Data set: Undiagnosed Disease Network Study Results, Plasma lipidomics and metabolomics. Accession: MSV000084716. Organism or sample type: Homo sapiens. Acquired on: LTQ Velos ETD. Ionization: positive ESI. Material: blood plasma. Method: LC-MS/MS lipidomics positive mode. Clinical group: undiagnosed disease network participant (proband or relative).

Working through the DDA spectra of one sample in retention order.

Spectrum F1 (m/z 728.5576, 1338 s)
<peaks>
337.2742 : 999 "C21H37O3+"
392.2928 : 172 "C20H43NO4P+"
294.3155 : 128 "C20H40N+"
95.0853 : 63 "C7H11+"
109.1012 : 48 "C8H13+"
</peaks>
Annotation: Composition C41H79NO7P+; not identified further. Likely class: Glycerophospholipids. Confidence 1.00.

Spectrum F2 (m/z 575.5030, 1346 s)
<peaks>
575.5038 : 999 "C37H67O4+ precursor"
95.0854 : 673 "C7H11+"
109.1012 : 470 "C8H13+"
263.2373 : 299 "C18H31O+"
123.1169 : 296 "C9H15+"
121.1013 : 158 "C9H13+"
137.1327 : 147 "C10H17+"
97.1010 : 142 "C7H13+"
135.1170 : 131 "C10H15+"
239.2373 : 122 "C16H31O+"
</peaks>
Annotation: Composition C37H67O4+; not identified further. Likely class: Glycerolipids. Confidence 0.99.

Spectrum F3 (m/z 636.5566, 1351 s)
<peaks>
339.2897 : 999 "C21H39O3+"
337.2741 : 837 "C21H37O3+"
601.5204 : 322 "C39H69O4+ (H2O + NH3 lost)"
95.0853 : 107 "C7H11+"
109.1015 : 92 "C8H13+"
263.2372 : 82 "C18H31O+"
283.2630 : 73 "C18H35O2+"
121.1013 : 60 "C9H13+"
123.1166 : 59 "C9H15+"
135.1169 : 56 "C10H15+"
</peaks>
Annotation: DG 18:1_18:2, C39H70O5, [M+NH4]+; diacylglycerol by its class-specific fragments. Chain lengths come from the fragments; sn-positions and double-bond positions are open.

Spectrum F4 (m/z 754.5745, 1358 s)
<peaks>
363.2901 : 999 "C23H39O3+"
392.2932 : 263 "C20H43NO4P+"
294.3157 : 142 "C20H40N+"
121.1013 : 89 "C9H13+"
129.0547 : 74 "C6H9O3+"
95.0854 : 73 "C7H11+"
184.0736 : 72 "C5H15NO4P+"
271.2427 : 70 "C20H31+"
205.1953 : 60 "C15H25+"
135.1170 : 56 "C10H15+"
</peaks>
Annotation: Composition C43H81NO7P+; not identified further. Likely class: Glycerophospholipids. Confidence 1.00.

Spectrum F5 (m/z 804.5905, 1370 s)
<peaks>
385.2746 : 999 "C25H37O3+"
184.0737 : 370 "C5H15NO4P+"
420.3246 : 292 "C22H47NO4P+"
322.3473 : 215 "C22H44N+"
93.0698 : 89 "C7H9+"
91.0541 : 85 "C7H7+"
119.0856 : 83 "C9H11+"
131.0858 : 75 "C10H11+"
133.1013 : 63 "C10H13+"
107.0855 : 61 "C8H11+"
</peaks>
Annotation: Composition C47H83NO7P+; not identified further. Likely class: Glycerophospholipids. Confidence 1.00.

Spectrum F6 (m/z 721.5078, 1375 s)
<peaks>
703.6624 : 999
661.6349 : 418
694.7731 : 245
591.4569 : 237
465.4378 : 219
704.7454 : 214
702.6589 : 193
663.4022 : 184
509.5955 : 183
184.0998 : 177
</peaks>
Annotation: Not annotated.

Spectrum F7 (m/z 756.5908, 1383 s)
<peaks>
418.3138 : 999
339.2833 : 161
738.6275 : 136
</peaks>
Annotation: No annotation.

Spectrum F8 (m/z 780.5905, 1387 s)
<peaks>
361.2741 : 999 "C23H37O3+"
420.3244 : 458 "C22H47NO4P+"
322.3471 : 318 "C22H44N+"
203.1797 : 210 "C15H23+"
119.0856 : 190 "C9H11+"
129.0547 : 142 "C6H9O3+"
133.1013 : 135 "C10H13+"
91.0540 : 131 "C7H7+"
95.0853 : 110 "C7H11+"
93.0697 : 104 "C7H9+"
</peaks>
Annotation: Composition C45H83NO7P+; not identified further. Likely class: Glycerophospholipids. Confidence 1.00.

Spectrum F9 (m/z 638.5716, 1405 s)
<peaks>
339.2896 : 999 "C21H39O3+"
603.5341 : 179 "C39H71O4+ (H2O + NH3 lost)"
311.2938 : 122 "C20H39O2+"
283.2625 : 103 "C18H35O2+"
265.2527 : 90 "C18H33O+"
247.2402 : 48
121.1013 : 47 "C9H13+"
109.1016 : 46 "C8H13+"
</peaks>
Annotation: Head-group and chain ions give diacylglycerol: DG 18:1_18:1, C39H72O5, [M+NH4]+. Double-bond positions are not determined.

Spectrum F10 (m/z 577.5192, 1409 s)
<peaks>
577.5197 : 999 "C37H69O4+ precursor"
95.0853 : 558 "C7H11+"
109.1012 : 396 "C8H13+"
97.1010 : 264 "C7H13+"
135.1170 : 259 "C10H15+"
121.1012 : 234 "C9H13+"
123.1169 : 222 "C9H15+"
265.2527 : 210 "C18H33O+"
239.2375 : 131 "C16H31O+"
149.1328 : 123 "C11H17+"
</peaks>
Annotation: Composition C37H69O4+; not identified further. Likely class: Glycerolipids. Confidence 1.00.

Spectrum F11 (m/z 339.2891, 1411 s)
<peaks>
339.2897 : 999 "C21H39O3+ precursor"
95.0854 : 191 "C7H11+"
121.1013 : 178 "C9H13+"
135.1170 : 168 "C10H15+"
97.1011 : 163 "C7H13+"
109.1012 : 137 "C8H13+"
149.1327 : 89 "C11H17+"
265.2530 : 70 "C18H33O+ (C3H6O2 lost)"
111.1168 : 66 "C8H15+"
107.0856 : 64 "C8H11+"
</peaks>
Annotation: MG 18:1, C21H40O4, [M+H-H2O]+ (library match). Class: monoacylglycerol.

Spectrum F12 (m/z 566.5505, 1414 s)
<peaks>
282.2797 : 999 "C18H36NO+"
310.3112 : 645 "C20H40NO+"
300.2903 : 353 "C18H38NO2+"
328.3215 : 210 "C20H42NO2+"
283.2635 : 42 "C18H35O2+"
</peaks>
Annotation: Ion C36H72NO3+, likely [M+H]+ of C36H71NO3; structure open. Likely class: Fatty Acyls. Confidence 0.99.
Ranked candidates for C36H71NO3 [M+H]+: N-hexadecanoyl-N-(2-hydroxyethyl)octadecanamide, CCCCCCCCCCCCCCCCCC(=O)N(CCO)C(=O)CCCCCCCCCCCCCCC, p=6%; CCCCCCCCCCCCCCCCCC(=O)NCCOC(=O)CCCCCCCCCCCCCCC (in silico), p=3%; CCCCCCCCCCCCCCCCCC(=O)OCCNC(=O)CCCCCCCCCCCCCCC (in silico), p=3%; none of these, p=88%

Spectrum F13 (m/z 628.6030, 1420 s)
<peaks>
262.2534 : 999 "C18H32N+"
264.2688 : 315 "C18H34N+"
280.2639 : 196 "C18H34NO+"
250.2536 : 122 "C17H32N+"
282.2796 : 62 "C18H36NO+"
</peaks>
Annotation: Cer 42:3;O2, C42H79NO3, [M+H-H2O]+; ceramide by its class-specific fragments.

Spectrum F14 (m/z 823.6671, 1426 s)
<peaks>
640.6016 : 999
764.5948 : 435 "C43H84NNaO6P+ (C3H9N lost)"
641.6050 : 288
146.9821 : 136 "C2H5NaO4P+"
765.5974 : 135
</peaks>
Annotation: Ion C46H93N2NaO6P+, likely [M+Na]+ of C46H93N2O6P; structure open. Likely class: Sphingolipids. Confidence 0.90.

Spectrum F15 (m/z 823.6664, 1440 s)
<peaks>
640.6011 : 999
764.5941 : 419 "C43H84NNaO6P+ (C3H9N lost)"
823.6734 : 170 "C46H93N2NaO6P+ precursor"
146.9820 : 101 "C2H5NaO4P+"
</peaks>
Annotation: Ion C46H93N2NaO6P+, likely [M+Na]+ of C46H93N2O6P; structure open. Likely class: Sphingolipids. Confidence 0.92.

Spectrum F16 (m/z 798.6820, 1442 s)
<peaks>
264.2690 : 999 "C18H34N+"
184.0737 : 506
282.2799 : 128 "C18H36NO+"
252.2695 : 96 "C17H34N+"
250.2541 : 67
739.5541 : 62
618.6187 : 42 "C41H80NO2+"
</peaks>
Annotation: Fragments are those of a hexosylceramide. Mass fits HexCer 18:1;O2/23:0, C47H91NO8, as [M+H]+.

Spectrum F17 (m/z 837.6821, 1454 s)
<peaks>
654.6177 : 999
778.6099 : 427 "C44H86NNaO6P+ (C3H9N lost)"
655.6207 : 366
779.6143 : 172
146.9822 : 149 "C2H5NaO4P+"
</peaks>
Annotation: Ion C47H95N2NaO6P+, likely [M+Na]+ of C47H95N2O6P; structure open. Likely class: Sphingolipids. Confidence 0.99.

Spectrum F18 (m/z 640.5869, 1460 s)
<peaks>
283.2635 : 999 "C18H35O2+"
311.2947 : 196 "C20H39O2+"
640.5800 : 146
255.2325 : 140 "C16H31O2+"
284.2670 : 87
312.2979 : 82
285.2700 : 41
</peaks>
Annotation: Tentative composition C39H78NO5+.

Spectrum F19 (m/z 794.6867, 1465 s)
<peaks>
264.2689 : 999 "C18H34N+"
252.2694 : 131 "C17H34N+"
282.2797 : 124 "C18H36NO+"
265.2724 : 110
616.6408 : 49 "C42H82NO+"
</peaks>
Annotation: Ion C48H92NO7+, likely [M+H-H2O]+ of C48H93NO8; structure open. Likely class: Sphingolipids. Confidence 0.99.

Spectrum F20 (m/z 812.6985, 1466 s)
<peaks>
264.2688 : 999 "C18H34N+"
184.0737 : 728
282.2797 : 134 "C18H36NO+"
252.2688 : 106 "C17H34N+"
632.6373 : 53
185.0770 : 48
</peaks>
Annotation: Lipid: HexCer 18:1;O2/24:0 (C48H93NO8, [M+H]+).

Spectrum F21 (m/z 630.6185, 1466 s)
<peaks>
264.2693 : 999 "C18H34N+"
282.2801 : 262 "C18H36NO+"
265.2727 : 182
252.2699 : 162
283.2835 : 46
</peaks>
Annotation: [M+H-H2O]+ of Cer 18:1;O2/24:1, C42H81NO3 (rule-based lipid annotation).

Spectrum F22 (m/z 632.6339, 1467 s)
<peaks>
264.2694 : 999 "C18H34N+"
265.2726 : 522
282.2801 : 251 "C18H36NO+"
252.2698 : 147
283.2834 : 129
614.6248 : 79 "C42H80NO+ (H2O lost)"
253.2731 : 71
266.2847 : 61 "C18H36N+"
</peaks>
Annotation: ceramide; Cer 18:1;O2/24:0; C42H83NO3; [M+H-H2O]+.

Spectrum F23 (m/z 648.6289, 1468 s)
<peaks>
264.2689 : 999 "C18H34N+"
282.2798 : 260 "C18H36NO+"
648.6304 : 227 "C42H82NO3+ precursor"
300.2914 : 93
264.8179 : 71
262.2527 : 70 "C18H32N+"
538.4363 : 68
266.9384 : 64
174.9296 : 60
512.7518 : 60
</peaks>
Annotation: Fragments are those of a ceramide. Mass fits Cer 18:1;O2/24:1, C42H81NO3, as [M+H]+.

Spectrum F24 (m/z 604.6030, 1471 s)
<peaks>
264.2689 : 999 "C18H34N+"
282.2797 : 205 "C18H36NO+"
252.2693 : 133 "C17H34N+"
236.2378 : 63 "C16H30N+"
</peaks>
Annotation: ceramide; Cer 18:1;O2/22:0; C40H79NO3; [M+H-H2O]+.

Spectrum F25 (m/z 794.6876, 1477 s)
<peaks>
264.2689 : 999 "C18H34N+"
252.2692 : 112 "C17H34N+"
282.2796 : 106 "C18H36NO+"
669.6366 : 46
616.6403 : 43 "C42H82NO+"
</peaks>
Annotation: Ion C48H92NO7+, likely [M+H-H2O]+ of C48H93NO8; structure open. Likely class: Sphingolipids. Confidence 0.98.

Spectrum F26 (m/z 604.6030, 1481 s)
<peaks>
264.2688 : 999 "C18H34N+"
236.2376 : 814 "C16H30N+"
282.2795 : 187 "C18H36NO+"
254.2485 : 138 "C16H32NO+"
252.2692 : 117 "C17H34N+"
224.2376 : 94 "C15H30N+"
250.2534 : 73 "C17H32N+"
586.5928 : 52 "C40H76NO+ (H2O lost)"
</peaks>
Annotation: Lipid: Cer 40:1;O2 (C40H79NO3, [M+H-H2O]+).

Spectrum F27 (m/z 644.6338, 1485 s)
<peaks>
278.2848 : 999 "C19H36N+"
296.2953 : 197 "C19H38NO+"
266.2849 : 126 "C18H36N+"
</peaks>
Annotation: Composition C43H82NO2+; not identified further. Likely class: Sphingolipids. Confidence 1.00.

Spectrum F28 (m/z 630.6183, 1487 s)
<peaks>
262.2534 : 999 "C18H32N+"
280.2639 : 180 "C18H34NO+"
250.2536 : 117 "C17H32N+"
612.6088 : 56 "C42H78NO+ (H2O lost)"
264.2691 : 47 "C18H34N+"
</peaks>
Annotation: Composition C42H80NO2+; not identified further. Likely class: Fatty Acyls. Confidence 1.00.

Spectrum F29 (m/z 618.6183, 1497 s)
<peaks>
264.2687 : 999 "C18H34N+"
282.2795 : 199 "C18H36NO+"
250.2535 : 160 "C17H32N+"
252.2691 : 125 "C17H34N+"
</peaks>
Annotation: ceramide; Cer 18:1;O2/23:0; C41H81NO3; [M+H-H2O]+.

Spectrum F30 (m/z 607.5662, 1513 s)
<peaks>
607.5662 : 999 "C39H75O4+ precursor"
95.0854 : 266 "C7H11+"
109.1012 : 197 "C8H13+"
267.2685 : 139 "C18H35O+"
97.1010 : 138 "C7H13+"
123.1169 : 137 "C9H15+"
111.1168 : 80 "C8H15+"
495.2665 : 68
137.1328 : 59 "C10H17+"
249.2582 : 40 "C18H33+"
</peaks>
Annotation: Composition C39H75O4+; not identified further. Likely class: Glycerolipids. Confidence 1.00.

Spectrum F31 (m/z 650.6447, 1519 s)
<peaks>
264.2688 : 999 "C18H34N+"
650.6477 : 818 "C42H84NO3+ precursor"
300.2899 : 616 "C18H38NO2+"
282.2794 : 458 "C18H36NO+"
632.6335 : 213 "C42H82NO2+ (H2O lost)"
328.3213 : 208 "C20H42NO2+"
252.2693 : 124 "C17H34N+"
310.3112 : 89 "C20H40NO+"
395.3902 : 81
184.0735 : 52
</peaks>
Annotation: Lipid: Cer 18:1;O2/24:0 (C42H83NO3, [M+H]+).

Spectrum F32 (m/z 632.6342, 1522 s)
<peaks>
264.2688 : 999 "C18H34N+"
282.2796 : 200 "C18H36NO+"
252.2692 : 124 "C17H34N+"
</peaks>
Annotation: Composition C42H82NO2+; not identified further. Likely class: Sphingolipids. Confidence 1.00.

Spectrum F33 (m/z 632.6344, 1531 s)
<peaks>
264.2688 : 999 "C18H34N+"
282.2796 : 199 "C18H36NO+"
252.2692 : 122 "C17H34N+"
</peaks>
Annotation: Lipid: Cer 18:1;O2/24:0 (C42H83NO3, [M+H-H2O]+).

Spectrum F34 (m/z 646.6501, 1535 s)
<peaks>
278.2846 : 999 "C19H36N+"
264.2689 : 374 "C18H34N+"
296.2950 : 191 "C19H38NO+"
266.2846 : 121 "C18H36N+"
282.2794 : 72 "C18H36NO+"
252.2692 : 46 "C17H34N+"
</peaks>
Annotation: [M+H-H2O]+ of Cer 43:1;O2, C43H85NO3 (rule-based lipid annotation). Only the total of carbons and double bonds is known.

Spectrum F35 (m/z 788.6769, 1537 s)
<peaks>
491.4104 : 999 "C31H55O4+"
184.0737 : 801
493.4261 : 586 "C31H57O4+"
517.4260 : 512 "C33H57O4+"
571.4731 : 345 "C37H63O4+"
95.0854 : 304 "C7H11+"
599.5044 : 304 "C39H67O4+"
573.4882 : 258 "C37H65O4+"
109.1012 : 211 "C8H13+"
121.1013 : 205 "C9H13+"
</peaks>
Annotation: triacylglycerol; TG 46:4; C49H86O6; [M+NH4]+.

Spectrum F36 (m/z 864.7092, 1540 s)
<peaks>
121.1012 : 999 "C9H13+"
95.0854 : 961 "C7H11+"
569.4570 : 936 "C37H61O4+"
135.1171 : 755 "C10H15+"
93.0697 : 746 "C7H9+"
317.2093 : 693
597.4886 : 655 "C39H65O4+"
109.1012 : 650 "C8H13+"
161.1328 : 634 "C12H17+"
119.0856 : 613 "C9H11+"
</peaks>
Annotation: Lipid: TG 52:8 (C55H90O6, [M+NH4]+).

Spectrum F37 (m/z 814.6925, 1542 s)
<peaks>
519.4417 : 999 "C33H59O4+"
517.4261 : 972 "C33H57O4+"
597.4885 : 559 "C39H65O4+"
184.0737 : 439
95.0854 : 313 "C7H11+"
121.1013 : 271 "C9H13+"
109.1012 : 259 "C8H13+"
261.2218 : 225 "C18H29O+"
543.4412 : 217 "C35H59O4+"
571.4730 : 207 "C37H63O4+"
</peaks>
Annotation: [M+NH4]+ of TG 48:5, C51H88O6 (rule-based lipid annotation).

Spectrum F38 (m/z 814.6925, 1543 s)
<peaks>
797.6663 : 999 "C51H89O6+ (NH3 lost)"
519.4497 : 260
597.4980 : 237
517.4581 : 201
779.6774 : 93
599.5101 : 86
543.4358 : 75
571.4724 : 72 "C37H63O4+"
</peaks>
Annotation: Composition C51H92NO6+; not identified further. Confidence 0.92.
